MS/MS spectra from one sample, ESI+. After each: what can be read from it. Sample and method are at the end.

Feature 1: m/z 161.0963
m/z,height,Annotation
91.0542,6,C7H7+ (loss of C4H6O)
105.0693,35,C8H9+ (loss of C3H4O)
119.0852,10,C9H11+ (loss of C2H2O)
133.0640,27,C9H9O+ (loss of C2H4)
133.1005,69,C10H13+ (loss of CO)
143.0845,11,C11H11+ (loss of H2O)
146.0722,16,C10H10O+•
161.0955,999,C11H13O+ (precursor)
Annotation?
The ion is C11H13O+. May be an in-source fragment. (p = 1.00). Retention time: 902 s.

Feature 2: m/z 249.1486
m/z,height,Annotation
66.9558,41,
73.0867,39,
107.0244,38,
109.9758,35,
127.1250,39,
129.0150,36,
133.0033,43,
149.0591,37,C9H9O2+ (loss of C6H12O)
161.0953,100,C11H13O+ (loss of C4H8O2)
165.0527,43,
167.0827,38,
175.0749,55,C11H11O2+ (loss of C4H10O)
175.1118,66,C12H15O+ (loss of C3H6O2)
189.0535,46,
189.0904,135,C12H13O2+ (loss of C3H8O)
189.1274,75,C13H17O+ (loss of C2H4O2)
189.1624,44,
193.1214,120,C12H17O2+ (loss of C3H4O)
203.1054,130,C13H15O2+ (loss of C2H6O)
203.1414,92,C14H19O+ (loss of CH2O2)
204.1024,36,
207.0648,56,
207.1375,38,C13H19O2+ (loss of C2H2O)
217.0851,43,
231.1006,107,
231.1370,130,C15H19O2+ (loss of H2O)
231.1725,40,
249.1465,999,C15H21O3+ (precursor)
Identity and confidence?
The ion is C15H21O3+. (p = 0.99). Retention time: 907 s.

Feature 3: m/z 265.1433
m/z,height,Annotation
77.0384,138,C6H5+ (loss of C9H16O4)
106.1181,128,
107.0849,136,C8H11+ (loss of C7H10O4)
114.0604,125,
121.1014,206,C9H13+ (loss of C6H8O4)
133.9292,135,
157.0997,143,C12H13+ (loss of C3H8O4)
170.9857,123,
177.1250,205,
205.0850,288,C12H13O3+ (loss of C3H8O)
205.1216,366,C13H17O2+ (loss of C2H4O2)
209.1167,722,C12H17O3+ (loss of C3H4O)
209.2610,130,
219.1007,287,C13H15O3+ (loss of C2H6O)
219.1366,313,C14H19O2+ (loss of CH2O2)
223.1302,143,
237.1091,157,
247.0946,168,
247.1303,578,
250.0958,126,
265.1426,999,C15H21O4+ (precursor)
Best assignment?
The ion is C15H21O4+. (p = 0.99). Retention time: 923 s.

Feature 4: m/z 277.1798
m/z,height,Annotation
126.0790,38,
147.0799,43,C10H11O+ (loss of C7H14O2)
161.9650,38,
163.0751,60,C10H11O2+ (loss of C7H14O)
172.0380,40,
175.1122,46,
186.1180,43,
189.0908,70,C12H13O2+ (loss of C5H12O)
199.2257,42,
203.1060,95,C13H15O2+ (loss of C4H10O)
203.1414,42,C14H19O+ (loss of C3H6O2)
213.1277,41,
217.0864,80,
217.1219,113,C14H17O2+ (loss of C3H8O)
219.1386,72,
221.1165,162,C13H17O3+ (loss of C4H8)
223.0316,41,
231.1016,97,
231.1369,125,C15H19O2+ (loss of C2H6O)
234.2310,37,
235.0948,37,
235.1325,41,C14H19O3+ (loss of C3H6)
235.1681,356,C15H23O2+ (loss of C2H2O)
241.1210,67,
259.0971,88,
259.1314,193,
259.1688,70,C17H23O2+ (loss of H2O)
277.1790,999,C17H25O3+ (precursor)
Which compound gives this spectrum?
The ion is C17H25O3+. (p = 0.97). Retention time: 949 s.

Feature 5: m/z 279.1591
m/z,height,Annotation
58.0181,264,
64.0401,224,
76.9534,255,
83.0488,232,C5H7O+ (loss of C11H16O3)
128.1223,272,
133.0667,250,
133.1018,440,
159.1165,262,C12H15+ (loss of C4H8O4)
173.0957,289,C12H13O+ (loss of C4H10O3)
177.0903,618,C11H13O2+ (loss of C5H10O2)
191.1060,446,C12H15O2+ (loss of C4H8O2)
198.1331,286,
205.0859,419,C12H13O3+ (loss of C4H10O)
205.1212,294,C13H17O2+ (loss of C3H6O2)
215.1069,419,
219.1014,677,C13H15O3+ (loss of C3H8O)
220.1437,307,
233.1171,811,C14H17O3+ (loss of C2H6O)
233.1526,311,C15H21O2+ (loss of CH2O2)
261.1118,707,
261.1490,654,
279.1608,999,C16H23O4+ (precursor)
What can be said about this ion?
The ion is C16H23O4+. (p = 0.99). Retention time: 951 s.

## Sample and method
Source given for the study: environmental samples
MS platform: LTQ Orbitrap Elite
Preparation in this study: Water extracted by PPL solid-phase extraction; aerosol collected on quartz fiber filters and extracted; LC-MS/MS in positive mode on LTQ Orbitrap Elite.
Sample: material: seawater or river water; setting: surf zone; method: LC-MS/MS positive mode, LTQ Orbitrap Elite; extract: PPL solid-phase extraction; latitude and longitude as deposited: 32.63 N, 117.14 W
Project: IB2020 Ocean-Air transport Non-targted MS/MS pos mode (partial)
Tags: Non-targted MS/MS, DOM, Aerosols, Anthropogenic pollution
